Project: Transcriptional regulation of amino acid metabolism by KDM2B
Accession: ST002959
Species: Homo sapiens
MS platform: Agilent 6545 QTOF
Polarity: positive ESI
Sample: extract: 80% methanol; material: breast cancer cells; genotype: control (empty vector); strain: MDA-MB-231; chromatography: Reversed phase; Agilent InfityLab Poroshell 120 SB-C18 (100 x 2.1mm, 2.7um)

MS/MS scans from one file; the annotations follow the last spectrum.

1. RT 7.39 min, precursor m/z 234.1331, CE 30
58.9458 15
69.0707 19 C5H9+
69.9395 74
73.0633 12
75.0518 12
86.0970 100
88.0230 14
97.0655 34 C6H9O+
99.0453 15 C5H7O2+
104.0716 50
111.0455 25
125.0967 24 C8H13O+
149.0595 18 C9H9O2+ (loss of CH11NO3)
153.0922 68 C9H13O2+ (loss of CH7NO3)
171.1027 54 C9H15O3+ (loss of CH5NO2)
179.1085 34
181.0867 45 C10H13O3+ (loss of 2 H2O + NH3)
185.0808 19 C9H13O4+ (loss of CH7NO)
188.1073 17
190.1225 25
199.0951 86
217.1063 47
2. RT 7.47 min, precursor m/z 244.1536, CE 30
57.0709 33 C4H9+
58.0660 18
69.0707 35 C5H9+
73.0402 24
74.0971 16
86.0970 47
95.0863 22 C7H11+
96.1013 18
97.0655 21 C6H9O+
107.0860 23 C8H11+
109.0658 22 C7H9O+
111.0799 18 C7H11O+
113.0603 25 C6H9O2+
115.0753 23 C6H11O2+
121.1011 48 C9H13+
123.0804 52 C8H11O+
132.1019 25
135.1176 18 C10H15+
137.0965 33 C9H13O+
139.0756 19 C8H11O2+
149.0958 34 C10H13O+ (loss of C2H9NO3)
165.1250 15
167.1065 100 C10H15O2+ (loss of C2H7NO2)
179.1062 20
191.1059 20
209.1175 19 C12H17O3+ (loss of H2O + NH3)
3. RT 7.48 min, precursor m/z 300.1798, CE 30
57.0705 29 C4H9+
89.0605 100 C4H9O2+
133.0866 95 C6H13O3+
4. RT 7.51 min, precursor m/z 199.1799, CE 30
57.0709 4
58.0660 7 C3H8N+
69.0709 15 C5H9+
71.0499 6 C4H7O+
72.0452 9 C3H6NO+
74.0972 100 C4H12N+
81.0707 6 C6H9+
83.0862 8 C6H11+
85.0653 7 C5H9O+
93.0708 5 C7H9+
95.0863 4 C7H11+
97.0654 8 C6H9O+
100.0760 32 C5H10NO+ (loss of C6H13N)
106.9638 13
107.0859 7 C8H11+ (loss of C3H12N2O)
109.1014 5 C8H13+ (loss of C3H10N2O)
111.1178 13 C8H15+ (loss of C3H8N2O)
121.1011 7 C9H13+ (loss of C2H10N2O)
123.0804 6
125.0967 5 C8H13O+ (loss of C3H10N2)
134.9584 7
135.0804 5
137.0965 4
139.0756 9
141.0549 3
152.9701 10
153.0896 11
154.1595 5 C10H20N+ (loss of CH3NO)
163.0754 5
167.0700 4
180.1749 4
181.0867 11
182.1897 11
199.1810 64 C11H23N2O+ precursor
5. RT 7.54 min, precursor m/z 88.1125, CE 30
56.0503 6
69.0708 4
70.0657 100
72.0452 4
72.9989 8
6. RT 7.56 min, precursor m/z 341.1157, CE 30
102.0376 13 C4H8NS+
120.0814 8 C8H10N+
131.0166 7 C5H7O2S+
148.0426 100 C5H10NO2S+
166.0873 11 C9H12NO2+
224.0750 3
295.1126 9 C14H19N2O3S+ (loss of CH2O2)
7. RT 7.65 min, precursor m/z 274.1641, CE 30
71.0863 26 C5H11+
95.0169 25
99.8523 18
101.0603 31 C5H9O2+
104.0736 19
109.0647 42 C7H9O+
111.0811 60 C7H11O+
113.0602 100 C6H9O2+
117.0738 23
123.0817 22 C8H11O+
151.1120 16 C10H15O+
168.1112 21
169.0850 35
175.1117 29 C12H15O+ (loss of CH9NO4)
183.1027 29 C10H15O3+ (loss of C3H9NO2)
193.1239 97 C12H17O2+ (loss of CH7NO3)
203.1066 19 C13H15O2+ (loss of H9NO3)
211.1339 57 C12H19O3+ (loss of CH5NO2)
221.1174 67 C13H17O3+ (loss of 2 H2O + NH3)
239.1292 95 C13H19O4+ (loss of H2O + NH3)
256.1278 20
8. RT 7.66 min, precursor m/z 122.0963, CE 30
79.0550 4 C6H7+ (loss of C2H5N)
80.0503 2 C5H6N+ (loss of C3H6)
81.0700 3 C6H9+ (loss of C2H3N)
84.9605 1
90.9037 2
93.0699 1 C7H9+ (loss of CH3N)
122.0969 100 C8H12N+ precursor

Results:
1 (234.1331): The ion is C10H20NO5+.
2 (244.1536): The ion is C12H22NO4+.
3 (300.1798): The ion is C15H26NO5+.
4 (199.1799): Ion C11H23N2O+, likely [M+H]+ of C11H22N2O; structure open. Likely class: Organic carbonic acids and derivatives.
Chance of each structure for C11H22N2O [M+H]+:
- 3-cyclohexyl-1,1-diethylurea, CCN(CC)C(=O)NC1CCCCC1: 0.16
- other: 0.84
5 (88.1125): Not annotated.
6 (341.1157): Ion C15H21N2O5S+, likely [M+H]+ of C15H20N2O5S; structure open. Likely class: Carboxylic acids and derivatives.
Chance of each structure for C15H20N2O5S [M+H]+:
- CC(NC(CS)C(=O)O)C(=O)NC(Cc1ccccc1)C(=O)O (in silico): 0.07
- CC(NC(CS)C(=O)NC(Cc1ccccc1)C(=O)O)C(=O)O (in silico): 0.06
- other: 0.87
7 (274.1641): Ion C13H24NO5+, likely [M+NH4]+ of C13H20O5; structure open.
Chance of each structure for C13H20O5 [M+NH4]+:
- CC1CC(C)(C2OC(=O)C(C)C(O)C2C)OC1=O: 0.37
- CC(=O)C1(C)CC2(O)CC(C)(C(C)=O)OC2(C)O1: 0.08
- other: 0.55
8 (122.0963): The ion is C8H12N+.
